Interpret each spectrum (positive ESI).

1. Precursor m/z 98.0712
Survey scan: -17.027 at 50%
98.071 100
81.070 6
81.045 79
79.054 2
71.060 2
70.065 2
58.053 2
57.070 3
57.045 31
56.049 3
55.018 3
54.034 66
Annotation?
Composition C4H8N3+; not identified further. Retention time: 51 s. Collision energy 35.
Peak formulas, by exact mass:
- 54.034 C3H4N+ (loss of CH4N2)
- 56.049 C3H6N+ (loss of CH2N2)
- 57.045 C2H5N2+ (loss of C2H3N)
- 81.045 C4H5N2+ (loss of NH3)
- 98.071 C4H8N3+ precursor

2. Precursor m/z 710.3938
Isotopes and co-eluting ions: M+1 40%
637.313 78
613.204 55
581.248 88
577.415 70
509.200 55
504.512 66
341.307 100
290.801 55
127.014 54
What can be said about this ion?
No annotation. Retention time: 52 s. Collision energy 35.

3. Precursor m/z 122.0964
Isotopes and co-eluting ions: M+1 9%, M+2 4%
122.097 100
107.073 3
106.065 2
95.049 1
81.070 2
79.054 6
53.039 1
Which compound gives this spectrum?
Ion C8H12N+, likely [M+H]+ of C8H11N; structure open. Retention time: 52 s. Collision energy 35.
Peak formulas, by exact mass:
- 53.039 C4H5+ (loss of C4H7N)
- 79.054 C6H7+ (loss of C2H5N)
- 81.070 C6H9+ (loss of C2H3N)
- 106.065 C7H8N+ (loss of CH4)
- 107.073 C7H9N+•
- 122.097 C8H12N+ precursor
Ranked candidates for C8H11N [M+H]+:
- 32% 2,4,6-Trimethylpyridine, Cc1cc(C)nc(C)c1
- 6% 2,3,6-trimethylpyridine, Cc1ccc(C)c(C)n1
- 62% none of these

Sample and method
Source: Homo sapiens
MS platform: Thermo Orbitrap Fusion Lumos Tribrid
Method: HILIC positive mode
Material: pre-infusion CD19 CAR-T cells
Clinical group: leukemia
Sample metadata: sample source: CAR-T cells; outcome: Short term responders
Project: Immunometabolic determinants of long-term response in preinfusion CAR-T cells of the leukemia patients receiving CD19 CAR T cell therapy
